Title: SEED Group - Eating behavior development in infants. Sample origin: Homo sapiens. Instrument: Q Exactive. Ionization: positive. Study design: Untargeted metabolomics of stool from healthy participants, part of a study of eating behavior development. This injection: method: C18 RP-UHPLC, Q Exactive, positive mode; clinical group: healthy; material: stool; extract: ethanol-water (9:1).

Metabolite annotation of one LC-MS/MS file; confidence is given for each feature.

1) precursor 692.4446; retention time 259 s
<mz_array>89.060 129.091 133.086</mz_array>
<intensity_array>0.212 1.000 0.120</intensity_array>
<ann>"C4H9O2+" "C7H13O2+" "C6H13O3+"</ann>
Result: Likely formula C31H62O15 ([M+NH4]+, ion C31H66NO15+). Estimated probability 0.98.
Possible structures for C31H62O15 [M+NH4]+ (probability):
CCC(C)C(=O)OCCOCCOCCOCCOCCOCCOCCOCCOCCOCCOCCOCCOCCO (in silico) (5%)
CCCCC(=O)OCCOCCOCCOCCOCCOCCOCCOCCOCCOCCOCCOCCOCCO (in silico) (4%)
CC(C)CC(=O)OCCOCCOCCOCCOCCOCCOCCOCCOCCOCCOCCOCCOCCO (in silico) (3%)
something else (88%)

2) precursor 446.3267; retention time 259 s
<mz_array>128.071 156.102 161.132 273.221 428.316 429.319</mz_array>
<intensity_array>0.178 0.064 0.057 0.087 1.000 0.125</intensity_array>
<ann>"C6H10NO2+" "C8H14NO2+" "C12H17+" "C19H29O+" "C27H42NO3+ (H2O lost)" ""</ann>
Result: The ion is C27H44NO4+. Likely class: Steroids and steroid derivatives. Estimated probability 1.00.

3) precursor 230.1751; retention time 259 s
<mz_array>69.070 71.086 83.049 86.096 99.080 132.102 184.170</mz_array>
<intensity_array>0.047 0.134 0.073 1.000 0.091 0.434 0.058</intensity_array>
<ann>"C5H9+" "C5H11+" "" "C5H12N+" "C6H11O+" "C6H14NO2+ (C6H10O lost)" "C11H22NO+ (CH2O2 lost)"</ann>
Result: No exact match. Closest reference: Leu-C7:0, CCCCCCC(=O)NC(CC(C)C)C(=O)O ([M+H]+ 244.1907), shifted by -14.0157 (-CH2). Likely C12H23NO3, observed as [M+H]+. Probably one CH2 fewer (demethylated form or lower homolog); the site is not known.

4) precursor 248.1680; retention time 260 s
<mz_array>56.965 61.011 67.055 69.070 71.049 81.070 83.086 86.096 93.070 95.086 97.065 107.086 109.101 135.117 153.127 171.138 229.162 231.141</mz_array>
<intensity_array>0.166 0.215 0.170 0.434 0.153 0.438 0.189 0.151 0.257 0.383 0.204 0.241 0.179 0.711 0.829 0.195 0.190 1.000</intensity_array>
<ann>"" "C2H5S+" "C5H7+" "C5H9+" "C4H7O+" "C6H9+" "C6H11+" "" "C7H9+" "C7H11+" "C6H9O+" "C8H11+" "C8H13+" "C10H15+" "C10H17O+ (C2H9NOS lost)" "C10H19O2+ (C2H7NS lost)" "" "C12H23O2S+ (NH3 lost)"</ann>
Result: Ion formula probably C12H26NO2S+. Another ion of the same compound would help confirm this. Estimated probability 0.88.

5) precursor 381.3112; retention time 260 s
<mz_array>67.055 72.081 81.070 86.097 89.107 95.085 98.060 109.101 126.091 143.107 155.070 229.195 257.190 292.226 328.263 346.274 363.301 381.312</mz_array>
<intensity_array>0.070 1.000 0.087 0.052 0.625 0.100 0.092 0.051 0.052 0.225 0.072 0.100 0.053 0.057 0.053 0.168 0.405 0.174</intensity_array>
<ann>"C5H7+" "C4H10N+" "C6H9+" "C5H12N+" "C4H13N2+" "C7H11+" "C5H8NO+" "C8H13+" "C7H12NO+" "C8H15O2+" "C8H11O3+" "" "" "C18H30NO2+ (C4H11NO lost)" "C22H34NO+ (2 H2O + NH3 lost)" "C22H36NO2+ (H2O + NH3 lost)" "C22H39N2O2+ (H2O lost)" "C22H41N2O3+ precursor"</ann>
Result: Likely formula C22H40N2O3 ([M+H]+, ion C22H41N2O3+). Estimated probability 0.81.
Possible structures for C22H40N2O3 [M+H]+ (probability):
CCCCCC(O)C=CC1CCC(=O)C1CCCCC(=O)NCCCCN (in silico) (11%)
something else (89%)

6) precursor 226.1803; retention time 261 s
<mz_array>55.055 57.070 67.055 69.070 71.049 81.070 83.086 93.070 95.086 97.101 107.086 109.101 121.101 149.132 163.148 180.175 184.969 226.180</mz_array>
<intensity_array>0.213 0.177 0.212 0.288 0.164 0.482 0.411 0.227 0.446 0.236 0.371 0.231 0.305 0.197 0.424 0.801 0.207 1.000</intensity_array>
<ann>"C4H7+" "C4H9+" "C5H7+" "C5H9+" "C4H7O+" "C6H9+" "C6H11+" "C7H9+" "C7H11+" "C7H13+" "C8H11+" "C8H13+" "" "" "C12H19+ (CH5NO2 lost)" "C12H22N+ (CH2O2 lost)" "" "C13H24NO2+ precursor"</ann>
Result: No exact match. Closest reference: FA 13:1;O2 ([M+H-H2O]+ 227.1642), shifted by -0.9840 (+HN -O). Ion formula C13H24NO2+. Treat the relationship as a lead only.

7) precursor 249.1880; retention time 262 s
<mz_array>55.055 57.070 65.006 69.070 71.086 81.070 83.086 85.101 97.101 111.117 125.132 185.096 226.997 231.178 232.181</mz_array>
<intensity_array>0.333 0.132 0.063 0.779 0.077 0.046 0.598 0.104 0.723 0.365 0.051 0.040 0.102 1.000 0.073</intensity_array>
<ann>"C4H7+" "C4H9+" "CH5OS+" "C5H9+" "C5H11+" "C6H9+" "C6H11+" "C6H13+" "C7H13+" "C8H15+" "C9H17+" "" "" "C13H27OS+ (H2O lost)" ""</ann>
Result: Likely formula C13H28O2S ([M+H]+, ion C13H29O2S+). Likely class: Fatty Acyls. Estimated probability 0.98.

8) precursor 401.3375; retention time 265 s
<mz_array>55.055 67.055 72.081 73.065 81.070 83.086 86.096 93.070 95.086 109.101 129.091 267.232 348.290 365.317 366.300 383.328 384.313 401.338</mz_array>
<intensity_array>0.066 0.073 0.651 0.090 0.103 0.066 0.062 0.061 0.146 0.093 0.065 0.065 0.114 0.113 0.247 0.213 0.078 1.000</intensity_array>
<ann>"C4H7+" "C5H7+" "C4H10N+" "C4H9O+" "C6H9+" "C6H11+" "C5H12N+" "C7H9+" "C7H11+" "C8H13+" "C7H13O2+" "C17H31O2+" "C22H38NO2+ (2 H2O + NH3 lost)" "C22H41N2O2+ (2 H2O lost)" "C22H40NO3+ (H2O + NH3 lost)" "C22H43N2O3+ (H2O lost)" "C22H42NO4+ (NH3 lost)" "C22H45N2O4+ precursor"</ann>
Result: Likely formula C22H44N2O4 ([M+H]+, ion C22H45N2O4+). Estimated probability 0.96.

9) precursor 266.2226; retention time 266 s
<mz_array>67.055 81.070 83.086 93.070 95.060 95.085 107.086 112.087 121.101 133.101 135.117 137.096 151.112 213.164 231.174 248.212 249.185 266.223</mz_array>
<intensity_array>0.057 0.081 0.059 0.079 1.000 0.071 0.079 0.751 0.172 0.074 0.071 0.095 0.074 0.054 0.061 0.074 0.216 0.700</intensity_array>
<ann>"C5H7+" "C6H9+" "" "C7H9+" "C5H7N2+" "C7H11+" "C8H11+" "C5H10N3+" "" "C10H13+" "C10H15+" "" "C10H15O+" "" "" "C15H26N3+ (H2O lost)" "" "C15H28N3O+ precursor"</ann>
Result: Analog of N-[2-(1H-imidazol-5-yl)ethyl]hexanamide (CCCCCC(=O)NCCc1c[nH]cn1); mass difference +56.0626, +C4H8. Likely C15H27N3O, observed as [M+H]+. The link is tentative.

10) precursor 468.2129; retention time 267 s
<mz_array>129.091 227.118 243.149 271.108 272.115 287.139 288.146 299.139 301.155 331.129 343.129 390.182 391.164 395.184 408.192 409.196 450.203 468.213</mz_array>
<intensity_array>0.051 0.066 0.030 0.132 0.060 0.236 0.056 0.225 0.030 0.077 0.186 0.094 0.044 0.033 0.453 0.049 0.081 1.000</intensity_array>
<ann>"C7H13O2+" "C14H15N2O+" "C15H19N2O+" "C15H15N2O3+" "C15H16N2O3+•" "C16H19N2O3+" "C13H22NO6+" "C17H19N2O3+" "C17H21N2O3+" "C17H19N2O5+" "C18H19N2O5+" "C23H24N3O3+ (C2H6O3 lost)" "C23H23N2O4+ (C2H7NO2 lost)" "C24H27O5+ (CH3N3O lost)" "C23H26N3O4+ (C2H4O2 lost)" "" "C25H28N3O5+ (H2O lost)" "C25H30N3O6+ precursor"</ann>
Result: Likely formula C25H29N3O6 ([M+H]+, ion C25H30N3O6+). Likely class: Tetrapyrroles and derivatives. Estimated probability 0.98.
Possible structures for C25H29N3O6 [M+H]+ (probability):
CCC1=C(C)C(=Cc2[nH]c(C=C3NC(=O)C(C)=C3CCC(=O)O)c(CCC(=O)O)c2C)NC1=O (in silico) (10%)
CCC1=C(C)C(=O)NC1=Cc1[nH]c(C=C2NC(=O)C(C)=C2CCC(=O)O)c(CCC(=O)O)c1C (in silico) (3%)
something else (87%)

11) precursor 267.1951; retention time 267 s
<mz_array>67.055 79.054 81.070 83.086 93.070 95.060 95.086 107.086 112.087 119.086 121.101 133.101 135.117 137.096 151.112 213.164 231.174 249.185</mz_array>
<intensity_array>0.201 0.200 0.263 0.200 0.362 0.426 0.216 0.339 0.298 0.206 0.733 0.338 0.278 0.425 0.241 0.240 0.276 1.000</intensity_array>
<ann>"C5H7+" "C6H7+" "C6H9+" "C6H11+" "C7H9+" "" "C7H11+" "C8H11+" "" "C9H11+" "" "C10H13+" "C10H15+" "C9H13O+" "C10H15O+" "C16H21+ (3 H2O lost)" "C16H23O+ (2 H2O lost)" "C16H25O2+ (H2O lost)"</ann>
Result: The ion is C16H27O3+. Estimated probability 1.00.

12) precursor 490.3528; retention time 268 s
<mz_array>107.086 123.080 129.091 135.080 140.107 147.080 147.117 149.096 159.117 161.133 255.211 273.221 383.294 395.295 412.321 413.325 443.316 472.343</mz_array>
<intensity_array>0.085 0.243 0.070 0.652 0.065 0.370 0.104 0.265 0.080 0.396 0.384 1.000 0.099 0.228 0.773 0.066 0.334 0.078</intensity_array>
<ann>"C8H11+" "C8H11O+" "C7H13O2+" "C9H11O+" "C8H14NO+" "C10H11O+" "C11H15+" "C10H13O+" "C12H15+" "C12H17+" "C19H27+" "C19H29O+" "C26H39O2+" "C27H39O2+ (C2H9NO3 lost)" "C27H42NO2+ (C2H6O3 lost)" "" "C28H43O4+ (CH5NO lost)" "C29H46NO4+ (H2O lost)"</ann>
Result: The ion is C29H48NO5+. Likely class: Steroids and steroid derivatives. Estimated probability 0.97.

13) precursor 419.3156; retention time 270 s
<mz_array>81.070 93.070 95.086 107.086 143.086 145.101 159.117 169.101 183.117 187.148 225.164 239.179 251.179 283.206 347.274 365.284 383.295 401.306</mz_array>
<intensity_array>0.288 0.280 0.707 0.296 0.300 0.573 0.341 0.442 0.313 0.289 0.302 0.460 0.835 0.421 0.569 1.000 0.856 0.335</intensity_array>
<ann>"" "C7H9+" "C7H11+" "C8H11+" "C11H11+" "C11H13+" "C12H15+" "C13H13+" "C14H15+" "C14H19+" "C17H21+" "" "" "" "C26H35+ (H8O4 lost)" "C26H37O+ (3 H2O lost)" "C26H39O2+ (2 H2O lost)" ""</ann>
Result: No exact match. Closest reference: 5beta-Bufol, CC(CCCC(C)(O)CO)C1CCC2C3C(O)CC4CC(O)CCC4(C)C3CC(O)C12C ([M+H-H2O]+ 435.3469), shifted by -16.0313 (-CH4). Ion formula C26H43O4+. Treat the relationship as a lead only.

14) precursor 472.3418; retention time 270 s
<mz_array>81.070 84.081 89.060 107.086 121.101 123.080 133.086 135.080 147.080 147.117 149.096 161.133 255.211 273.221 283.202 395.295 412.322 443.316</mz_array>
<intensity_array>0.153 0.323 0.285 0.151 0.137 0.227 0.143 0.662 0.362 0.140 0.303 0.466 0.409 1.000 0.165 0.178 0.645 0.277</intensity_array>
<ann>"C6H9+" "C5H10N+" "" "C8H11+" "" "C8H11O+" "" "C9H11O+" "C10H11O+" "C11H15+" "C10H13O+" "C12H17+" "C19H27+" "C19H29O+" "" "C27H39O2+ (C2H7NO2 lost)" "C27H42NO2+ (C2H4O2 lost)" "C28H43O4+ (CH3N lost)"</ann>
Result: The ion is C29H46NO4+. Likely class: Steroids and steroid derivatives. Estimated probability 0.99.

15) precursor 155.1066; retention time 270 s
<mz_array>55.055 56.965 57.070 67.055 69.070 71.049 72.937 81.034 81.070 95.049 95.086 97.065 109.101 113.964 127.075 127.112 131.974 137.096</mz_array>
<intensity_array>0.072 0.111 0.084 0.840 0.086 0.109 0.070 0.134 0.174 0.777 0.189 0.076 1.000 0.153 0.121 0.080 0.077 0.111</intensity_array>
<ann>"C4H7+" "" "C4H9+ (C5H6O2 lost)" "C5H7+ (C4H8O2 lost)" "C5H9+ (C4H6O2 lost)" "C4H7O+ (C5H8O lost)" "" "C5H5O+ (C4H10O lost)" "C6H9+ (C3H6O2 lost)" "C6H7O+ (C3H8O lost)" "C7H11+ (C2H4O2 lost)" "C6H9O+ (C3H6O lost)" "C8H13+ (CH2O2 lost)" "" "C7H11O2+ (C2H4 lost)" "C8H15O+ (CO lost)" "" "C9H13O+ (H2O lost)"</ann>
Result: The ion is C9H15O2+. Estimated probability 1.00.

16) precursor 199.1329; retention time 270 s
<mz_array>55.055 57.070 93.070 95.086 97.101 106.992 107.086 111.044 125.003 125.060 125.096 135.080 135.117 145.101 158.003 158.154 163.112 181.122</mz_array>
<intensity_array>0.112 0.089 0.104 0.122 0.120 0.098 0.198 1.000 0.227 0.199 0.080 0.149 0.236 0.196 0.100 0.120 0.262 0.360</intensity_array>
<ann>"C4H7+" "C4H9+" "C7H9+" "C7H11+" "C7H13+" "" "C8H11+ (C3H8O3 lost)" "C6H7O2+ (C5H12O lost)" "" "C7H9O2+ (C4H10O lost)" "C8H13O+ (C3H6O2 lost)" "C9H11O+ (C2H8O2 lost)" "C10H15+ (CH2O2 + H2O lost)" "C11H13+ (3 H2O lost)" "" "" "C11H15O+ (2 H2O lost)" "C11H17O2+ (H2O lost)"</ann>
Result: The ion is C11H19O3+. Estimated probability 1.00.

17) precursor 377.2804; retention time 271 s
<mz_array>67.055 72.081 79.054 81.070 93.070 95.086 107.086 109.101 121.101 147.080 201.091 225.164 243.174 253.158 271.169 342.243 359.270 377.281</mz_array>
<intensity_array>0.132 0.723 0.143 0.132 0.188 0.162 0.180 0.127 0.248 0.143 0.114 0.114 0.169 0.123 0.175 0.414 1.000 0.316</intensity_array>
<ann>"C5H7+" "C4H10N+" "C6H7+" "C6H9+" "C7H9+" "C7H11+" "C8H11+" "C8H13+" "" "C10H11O+" "C13H13O2+" "" "C17H23O+" "" "" "C22H32NO2+ (H2O + NH3 lost)" "C22H35N2O2+ (H2O lost)" "C22H37N2O3+ precursor"</ann>
Result: Likely formula C22H36N2O3 ([M+H]+, ion C22H37N2O3+). Estimated probability 0.95.

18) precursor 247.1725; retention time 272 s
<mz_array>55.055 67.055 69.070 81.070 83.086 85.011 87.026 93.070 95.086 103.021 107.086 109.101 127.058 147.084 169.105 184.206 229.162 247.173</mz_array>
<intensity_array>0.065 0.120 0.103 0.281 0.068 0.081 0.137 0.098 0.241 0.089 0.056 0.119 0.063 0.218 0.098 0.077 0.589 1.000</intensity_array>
<ann>"C4H7+" "C5H7+" "C5H9+" "C6H9+" "C6H11+" "C4H5S+" "C4H7S+" "C7H9+" "C7H11+" "C4H7OS+" "C8H11+" "C8H13+" "C7H11S+" "C7H15OS+" "C10H17S+ (C3H10O2 lost)" "" "C13H25OS+ (H2O lost)" "C13H27O2S+ precursor"</ann>
Result: Ion C13H27O2S+; neutral C13H26O2S, RDBE 1; structure open.

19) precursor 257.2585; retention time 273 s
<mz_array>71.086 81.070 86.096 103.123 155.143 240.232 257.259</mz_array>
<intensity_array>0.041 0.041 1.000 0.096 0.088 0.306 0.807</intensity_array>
<ann>"C5H11+ from *CCCCC" "C6H9+" "C5H12N+ from *CCCCCN" "C5H15N2+ from *NCCCCCN" "C10H19O+ from *C(=O)CCCCCCCCC" "C15H30NO+ (NH3 lost)" "C15H33N2O+ precursor"</ann>
Result: Level 2: C15H32N2O | [M+H]+ | CCCCCCCCCC(=O)NCCCCCN

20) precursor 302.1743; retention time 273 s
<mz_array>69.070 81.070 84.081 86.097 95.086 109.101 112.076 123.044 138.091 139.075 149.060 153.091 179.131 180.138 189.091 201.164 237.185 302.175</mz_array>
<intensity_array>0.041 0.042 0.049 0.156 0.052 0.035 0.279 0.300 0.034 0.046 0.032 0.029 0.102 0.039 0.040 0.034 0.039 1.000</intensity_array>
<ann>"C5H9+" "C6H9+" "C5H10N+" "C5H12N+" "C7H11+" "C8H13+" "C6H10NO+" "C7H7O2+" "C8H12NO+" "C8H11O2+" "C9H9O2+" "C9H13O2+" "C11H17NO+•" "C11H18NO+" "C12H13O2+" "C15H21+" "" "C18H24NO3+ precursor"</ann>
Result: Likely formula C18H23NO3 ([M+H]+, ion C18H24NO3+). Estimated probability 0.91.
Possible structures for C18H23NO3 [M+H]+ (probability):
O=C(C=CC=CCCc1ccc(O)c(O)c1)N1CCCCC1 (in silico) (19%)
something else (81%)

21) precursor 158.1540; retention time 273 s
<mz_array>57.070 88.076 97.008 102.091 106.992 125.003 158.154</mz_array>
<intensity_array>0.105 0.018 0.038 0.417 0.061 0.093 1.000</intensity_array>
<ann>"C4H9+" "C4H10NO+ (C5H10 lost)" "" "C5H12NO+ (C4H8 lost)" "" "" "C9H20NO+ precursor"</ann>
Result: Likely formula C9H19NO ([M+H]+, ion C9H20NO+). Estimated probability 0.94.

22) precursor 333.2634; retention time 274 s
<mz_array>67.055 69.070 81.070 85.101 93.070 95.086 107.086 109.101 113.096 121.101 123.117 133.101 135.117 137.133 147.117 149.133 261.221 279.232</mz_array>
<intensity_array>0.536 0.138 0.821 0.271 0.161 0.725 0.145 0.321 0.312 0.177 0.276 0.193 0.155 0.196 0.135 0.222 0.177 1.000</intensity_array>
<ann>"C5H7+" "C5H9+" "C6H9+" "C6H13+" "C7H9+" "C7H11+" "C8H11+" "C8H13+" "C7H13O+" "" "C9H15+" "C10H13+" "C10H15+" "C10H17+" "C11H15+" "C11H17+" "C18H29O+ (H8O4 lost)" "C18H31O2+ (3 H2O lost)"</ann>
Result: Likely formula C18H36O5 ([M+H]+, ion C18H37O5+). Likely class: Fatty Acyls. Estimated probability 0.99.
Possible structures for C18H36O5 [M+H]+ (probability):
CCCCCC(O)C(O)CC(O)CCCCCCCCC(=O)O (in silico) (5%)
9,10,13-trihydroxystearic acid, CCCCCC(O)CCC(O)C(O)CCCCCCCC(=O)O (4%)
9,12,13-trihydroxyoctadecanoic acid, CCCCCC(O)C(O)CCC(O)CCCCCCCC(=O)O (in silico) (3%)
something else (88%)

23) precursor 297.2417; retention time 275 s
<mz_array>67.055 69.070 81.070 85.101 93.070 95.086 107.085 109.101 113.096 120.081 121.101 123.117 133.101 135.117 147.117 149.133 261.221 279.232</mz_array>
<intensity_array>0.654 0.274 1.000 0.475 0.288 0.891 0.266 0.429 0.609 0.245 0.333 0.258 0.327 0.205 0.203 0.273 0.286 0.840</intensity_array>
<ann>"C5H7+" "C5H9+" "C6H9+" "C6H13+" "C7H9+" "C7H11+" "C8H11+" "C8H13+" "C7H13O+" "" "" "C9H15+" "C10H13+" "C10H15+" "C11H15+" "C11H17+" "C18H29O+ (2 H2O lost)" "C18H31O2+ (H2O lost)"</ann>
Result: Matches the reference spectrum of FA 18:1;O2: C18H34O4, ion [M+H-H2O]+. Class: fatty acid.

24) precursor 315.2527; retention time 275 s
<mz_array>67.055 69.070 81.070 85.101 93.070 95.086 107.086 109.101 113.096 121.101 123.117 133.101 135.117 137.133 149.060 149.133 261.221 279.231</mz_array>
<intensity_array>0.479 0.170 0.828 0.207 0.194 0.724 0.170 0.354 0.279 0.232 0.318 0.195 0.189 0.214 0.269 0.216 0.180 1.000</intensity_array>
<ann>"C5H7+" "C5H9+" "C6H9+" "C6H13+" "C7H9+" "C7H11+" "C8H11+" "C8H13+" "C7H13O+" "" "C9H15+" "C10H13+" "C10H15+" "C10H17+" "" "C11H17+" "C18H29O+ (3 H2O lost)" "C18H31O2+ (2 H2O lost)"</ann>
Result: Lipid FA 18:1;O2 (C18H34O4, [M+H]+), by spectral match. Only the carbons, unsaturation and extra oxygens of the chain are known. Compound class: fatty acid.

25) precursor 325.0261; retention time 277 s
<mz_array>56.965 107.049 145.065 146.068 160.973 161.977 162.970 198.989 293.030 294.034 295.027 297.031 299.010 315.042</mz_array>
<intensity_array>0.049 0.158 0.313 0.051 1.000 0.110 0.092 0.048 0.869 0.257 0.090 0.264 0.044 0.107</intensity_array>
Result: No annotation.

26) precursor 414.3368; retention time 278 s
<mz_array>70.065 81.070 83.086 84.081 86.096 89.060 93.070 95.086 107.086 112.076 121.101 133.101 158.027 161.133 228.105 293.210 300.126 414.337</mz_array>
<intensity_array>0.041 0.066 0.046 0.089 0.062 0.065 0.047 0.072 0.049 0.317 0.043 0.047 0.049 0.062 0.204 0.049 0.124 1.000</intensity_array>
<ann>"C4H8N+" "C6H9+" "C6H11+" "C5H10N+" "C5H12N+" "" "C7H9+" "C7H11+" "C8H11+" "C6H10NO+" "" "C10H13+" "" "C12H17+" "" "" "" "C27H44NO2+ precursor"</ann>
Result: The ion is C27H44NO2+. Estimated probability 0.99.

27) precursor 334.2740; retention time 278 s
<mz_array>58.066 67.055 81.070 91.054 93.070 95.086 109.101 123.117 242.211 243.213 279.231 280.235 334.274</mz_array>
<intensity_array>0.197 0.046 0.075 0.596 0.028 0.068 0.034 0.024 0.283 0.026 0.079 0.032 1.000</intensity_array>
<ann>"C3H8N+" "C5H7+" "C6H9+" "C7H7+" "C7H9+" "C7H11+" "C8H13+" "C9H15+" "C14H28NO2+ (C7H8 lost)" "" "C18H31O2+ (C3H5N lost)" "" "C21H36NO2+ precursor"</ann>
Result: Likely formula C21H36NO2 ([M]+, ion C21H36NO2+). Estimated probability 0.91.
Possible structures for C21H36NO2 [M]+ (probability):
C[N+](C)(CCCCCCCCCCCC(=O)O)Cc1ccccc1 (in silico) (22%)
something else (78%)

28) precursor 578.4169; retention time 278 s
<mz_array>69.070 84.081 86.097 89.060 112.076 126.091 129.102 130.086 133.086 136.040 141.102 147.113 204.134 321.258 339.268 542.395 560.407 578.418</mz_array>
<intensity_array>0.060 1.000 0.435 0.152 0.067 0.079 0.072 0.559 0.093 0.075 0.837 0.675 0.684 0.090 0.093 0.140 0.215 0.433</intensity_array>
<ann>"C5H9+" "C5H10N+" "C5H12N+" "" "C6H10NO+" "C7H12NO+" "C6H13N2O+" "C6H12NO2+" "" "C7H6NO2+" "C7H13N2O+" "C6H15N2O2+" "C8H18N3O3+" "" "C24H35O+" "C32H52N3O4+ (2 H2O lost)" "C32H54N3O5+ (H2O lost)" "C32H56N3O6+ precursor"</ann>
Result: Likely formula C32H55N3O6 ([M+H]+, ion C32H56N3O6+). Likely class: Steroids and steroid derivatives. Estimated probability 0.96.
Possible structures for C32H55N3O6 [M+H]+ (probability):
CC(CCC(=O)NCC(=O)O)C1CCC2C3C(O)CC4CC(NC(CCCCN)C(=O)O)CCC4(C)C3CCC12C (10%)
CC(CCC(=O)NCC(=O)O)C1CCC2C3C(O)CC4CC(NCCCCC(N)C(=O)O)CCC4(C)C3CCC12C (6%)
CC(CCC(=O)NCC(=O)NC(CCCCN)C(=O)O)C1CCC2C3CC(O)C4CC(O)CCC4(C)C3CCC12C (in silico) (3%)
something else (81%)

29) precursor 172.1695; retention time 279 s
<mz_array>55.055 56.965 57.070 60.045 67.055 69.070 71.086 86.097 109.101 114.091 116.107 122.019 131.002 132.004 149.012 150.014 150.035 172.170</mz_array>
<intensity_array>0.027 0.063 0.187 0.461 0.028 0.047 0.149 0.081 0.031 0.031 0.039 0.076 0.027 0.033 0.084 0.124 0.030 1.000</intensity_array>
<ann>"C4H7+" "" "C4H9+" "C2H6NO+" "C5H7+" "C5H9+" "C5H11+" "C5H12N+ (C5H10O lost)" "C8H13+ (C2H9NO lost)" "C6H12NO+ (C4H10 lost)" "C6H14NO+ (C4H8 lost)" "" "" "" "" "" "" "C10H22NO+ precursor"</ann>
Result: Likely formula C10H21NO ([M+H]+, ion C10H22NO+). Estimated probability 0.98.
